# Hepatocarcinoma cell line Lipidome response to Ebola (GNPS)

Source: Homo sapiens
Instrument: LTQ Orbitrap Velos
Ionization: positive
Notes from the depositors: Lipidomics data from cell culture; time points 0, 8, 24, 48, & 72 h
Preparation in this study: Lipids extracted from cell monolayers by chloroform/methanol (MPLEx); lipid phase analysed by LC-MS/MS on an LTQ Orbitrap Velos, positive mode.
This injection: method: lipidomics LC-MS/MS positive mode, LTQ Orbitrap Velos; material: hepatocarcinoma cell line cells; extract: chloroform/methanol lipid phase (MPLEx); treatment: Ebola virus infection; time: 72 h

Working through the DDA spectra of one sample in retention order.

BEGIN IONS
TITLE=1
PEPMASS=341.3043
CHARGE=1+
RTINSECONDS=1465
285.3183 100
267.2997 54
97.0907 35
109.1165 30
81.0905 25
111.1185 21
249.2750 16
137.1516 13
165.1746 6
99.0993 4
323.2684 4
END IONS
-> Not annotated.

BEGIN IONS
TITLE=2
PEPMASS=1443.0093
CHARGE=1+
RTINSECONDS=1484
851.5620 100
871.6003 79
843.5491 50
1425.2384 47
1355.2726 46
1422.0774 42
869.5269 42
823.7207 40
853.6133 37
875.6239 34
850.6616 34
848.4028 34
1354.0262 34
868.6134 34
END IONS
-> Unassigned.

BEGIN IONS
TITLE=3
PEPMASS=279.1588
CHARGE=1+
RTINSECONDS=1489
149.0237 100 C8H5O3+
279.1556 6
137.0968 3
END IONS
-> Ion C16H23O4+, likely [M+H]+ of C16H22O4; structure open. (p = 0.96).
Chance of each structure for C16H22O4 [M+H]+: Dibutyl phthalate, CCCCOC(=O)c1ccccc1C(=O)OCCCC, p=30%; Diisobutyl phthalate, CC(C)COC(=O)c1ccccc1C(=O)OCC(C)C, p=6%; Octyl hydrogen phthalate, CCCCCCCCOC(=O)c1ccccc1C(=O)O, p=5%; none of these, p=59%

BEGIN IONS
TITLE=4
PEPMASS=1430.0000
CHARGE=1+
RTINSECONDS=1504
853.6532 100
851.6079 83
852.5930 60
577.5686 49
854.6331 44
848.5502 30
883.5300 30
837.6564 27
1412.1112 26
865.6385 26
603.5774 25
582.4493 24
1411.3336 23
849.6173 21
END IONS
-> No confident match or formula.

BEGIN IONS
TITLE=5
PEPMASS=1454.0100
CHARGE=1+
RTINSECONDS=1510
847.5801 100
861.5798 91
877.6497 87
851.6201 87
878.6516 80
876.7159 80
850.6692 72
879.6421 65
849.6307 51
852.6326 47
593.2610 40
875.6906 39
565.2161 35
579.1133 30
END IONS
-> No confident match or formula.

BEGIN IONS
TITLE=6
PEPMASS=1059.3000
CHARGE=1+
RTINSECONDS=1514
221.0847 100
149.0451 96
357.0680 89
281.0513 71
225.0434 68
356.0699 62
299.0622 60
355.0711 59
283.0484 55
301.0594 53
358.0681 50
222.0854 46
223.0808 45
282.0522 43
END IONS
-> No confident match or formula.

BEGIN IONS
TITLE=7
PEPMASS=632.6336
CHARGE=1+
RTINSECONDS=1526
264.2689 100 C18H34N+
282.2798 22 C18H36NO+
252.2694 13 C17H34N+
265.2723 10
END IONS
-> The ion is C42H82NO2+. Class: Sphingolipids. (p = 1.00)

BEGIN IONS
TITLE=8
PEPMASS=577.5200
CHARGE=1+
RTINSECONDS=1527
577.5182 100 precursor
95.0854 43 C7H11+
109.1013 30 C8H13+
135.1171 21 C10H15+
97.1011 21 C7H13+
121.1013 20 C9H13+
265.2529 19 C18H33O+
123.1170 14 C9H15+
149.1327 11 C11H17+
111.1169 10 C8H15+
239.2376 10 C16H31O+
137.1327 9 C10H17+
247.2424 8 C18H31+
107.0856 6 C8H11+
END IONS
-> The ion is C37H69O4+. Class: Glycerolipids. (p = 1.00)

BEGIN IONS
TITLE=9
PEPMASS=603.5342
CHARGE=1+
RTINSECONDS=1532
95.0854 100 C7H11+
603.5351 97 precursor
121.1013 68 C9H13+
135.1171 66 C10H15+
109.1013 63 C8H13+
265.2530 55 C18H33O+
97.1011 55 C7H13+
149.1327 37 C11H17+
123.1171 26 C9H15+
247.2426 25 C18H31+
111.1169 24 C8H15+
93.0698 23 C7H9+
107.0856 23 C8H11+
163.1483 15 C12H19+
END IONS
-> Ion C39H71O4+, likely [M+H-H2O]+ of C39H72O5; structure open. Class: Glycerolipids. (p = 0.96)

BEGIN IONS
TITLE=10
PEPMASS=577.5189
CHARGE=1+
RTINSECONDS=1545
577.5196 100 precursor
95.0854 37 C7H11+
109.1013 26 C8H13+
265.2530 19 C18H33O+
97.1011 17 C7H13+
123.1171 14 C9H15+
135.1171 13 C10H15+
239.2375 12 C16H31O+
121.1013 12 C9H13+
149.1327 8 C11H17+
111.1169 8 C8H15+
247.2425 8 C18H31+
137.1328 7 C10H17+
151.1484 4 C11H19+
END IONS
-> The ion is C37H69O4+. Class: Glycerolipids. (p = 1.00)

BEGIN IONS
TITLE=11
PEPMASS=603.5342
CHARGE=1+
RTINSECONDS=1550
603.5356 100 precursor
95.0855 88 C7H11+
135.1172 61 C10H15+
109.1014 61 C8H13+
121.1014 60 C9H13+
265.2531 53 C18H33O+
97.1012 50 C7H13+
149.1329 32 C11H17+
247.2427 26 C18H31+
111.1169 23 C8H15+
107.0857 22 C8H11+
123.1171 21 C9H15+
93.0699 20 C7H9+
163.1485 15 C12H19+
END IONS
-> Ion C39H71O4+, likely [M+H-H2O]+ of C39H72O5; structure open. (p = 0.96)

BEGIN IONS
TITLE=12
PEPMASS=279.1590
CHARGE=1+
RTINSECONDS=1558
149.0236 100 C8H5O3+
279.1554 14
END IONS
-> Ion C16H23O4+, likely [M+H]+ of C16H22O4; structure open. Class: Benzene and substituted derivatives. (p = 0.96).
Chance of each structure for C16H22O4 [M+H]+: Dibutyl phthalate, CCCCOC(=O)c1ccccc1C(=O)OCCCC, p=46%; Diisobutyl phthalate, CC(C)COC(=O)c1ccccc1C(=O)OCC(C)C, p=7%; Octyl hydrogen phthalate, CCCCCCCCOC(=O)c1ccccc1C(=O)O, p=5%; none of these, p=42%

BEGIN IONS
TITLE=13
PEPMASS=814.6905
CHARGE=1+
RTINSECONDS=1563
184.0738 100
545.4571 80 C35H61O4+
121.1013 63 C9H13+
543.4415 62 C35H59O4+
95.0854 54 C7H11+
519.4415 52 C33H59O4+
547.4730 51 C35H63O4+
135.1171 51 C10H15+
517.4260 46 C33H57O4+
311.2587 44 C19H35O3+
109.1013 41 C8H13+
573.4887 40 C37H65O4+
571.4731 40 C37H63O4+
493.4264 37 C31H57O4+
END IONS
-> Lipid: TG 48:5 (C51H88O6, [M+NH4]+). Sum composition; the individual chains are not resolved.

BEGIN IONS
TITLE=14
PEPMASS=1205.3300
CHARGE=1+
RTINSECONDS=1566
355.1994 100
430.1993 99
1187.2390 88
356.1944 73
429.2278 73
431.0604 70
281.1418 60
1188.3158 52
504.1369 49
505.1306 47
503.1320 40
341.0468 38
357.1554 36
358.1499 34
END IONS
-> No confident match or formula.

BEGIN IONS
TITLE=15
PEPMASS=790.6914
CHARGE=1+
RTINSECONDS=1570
519.4423 100 C33H59O4+
547.4735 62 C35H63O4+
237.2220 18 C16H29O+
121.1014 17 C9H13+
520.4449 16
135.1172 16 C10H15+
491.4108 14 C31H55O4+
493.4267 13 C31H57O4+
95.0855 12 C7H11+
109.1014 11 C8H13+
311.2590 11 C19H35O3+
209.1906 11 C14H25O+
548.4765 10
219.2114 8 C16H27+
END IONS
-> Level 3: TG 46:3 | C49H88O6 | [M+NH4]+. Only the total of carbons and double bonds is known.

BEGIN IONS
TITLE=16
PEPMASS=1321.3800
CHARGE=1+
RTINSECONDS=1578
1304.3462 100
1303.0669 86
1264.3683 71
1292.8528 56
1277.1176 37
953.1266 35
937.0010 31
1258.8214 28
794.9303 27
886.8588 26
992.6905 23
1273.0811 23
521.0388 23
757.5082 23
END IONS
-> Unknown.

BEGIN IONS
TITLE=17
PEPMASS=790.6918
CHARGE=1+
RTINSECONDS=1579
519.4420 100 C33H59O4+
547.4733 61 C35H63O4+
493.4264 25 C31H57O4+
121.1014 23 C9H13+
521.4580 23 C33H61O4+
135.1172 20 C10H15+
311.2588 20 C19H35O3+
95.0855 19 C7H11+
237.2220 18 C16H29O+
545.4577 16 C35H61O4+
109.1013 14 C8H13+
491.4108 14 C31H55O4+
219.2113 13 C16H27+
283.2275 13 C17H31O3+
END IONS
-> [M+NH4]+ of TG 46:3, C49H88O6 (rule-based lipid annotation). Sum composition; the individual chains are not resolved.

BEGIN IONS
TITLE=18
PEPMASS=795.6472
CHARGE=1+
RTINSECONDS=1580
795.6492 100 precursor
541.4238 15
519.4419 13 C33H59O4+
569.4555 9
547.4732 8 C35H63O4+
521.4578 3 C33H61O4+
567.4400 3 C35H60NaO4+
493.4262 3 C31H57O4+
515.4081 3
513.3928 2
543.4400 2
545.4573 2 C35H61O4+
121.1013 2 C9H13+
135.1172 2 C10H15+
END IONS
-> Ion C49H88NaO6+, likely [M+Na]+ of C49H88O6; structure open. (p = 0.92)

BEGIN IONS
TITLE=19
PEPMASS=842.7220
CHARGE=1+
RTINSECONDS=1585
545.4573 100 C35H61O4+
571.4733 64 C37H63O4+
573.4885 49 C37H65O4+
599.5046 40 C39H67O4+
95.0854 39 C7H11+
121.1013 34 C9H13+
135.1171 29 C10H15+
109.1013 27 C8H13+
311.2586 26 C19H35O3+
547.4728 24 C35H63O4+
519.4418 19 C33H59O4+
237.2220 17 C16H29O+
337.2744 15 C21H37O3+
123.1171 15 C9H15+
END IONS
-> triacylglycerol; TG 50:5; C53H92O6; [M+NH4]+. Sum composition; the individual chains are not resolved.

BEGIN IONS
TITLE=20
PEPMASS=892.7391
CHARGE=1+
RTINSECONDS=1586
547.4733 100 C35H63O4+
548.4764 48
121.1014 41 C9H13+
135.1172 39 C10H15+
621.4893 35 C41H65O4+
95.0855 34 C7H11+
237.2220 25 C16H29O+
622.4930 24
109.1013 24 C8H13+
311.2593 23 C19H35O3+
93.0699 20 C7H9+
131.0859 19 C10H11+
91.0542 17 C7H7+
107.0856 17 C8H11+
END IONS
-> Lipid: TG 54:8 (C57H94O6, [M+NH4]+). Sum composition; the individual chains are not resolved.
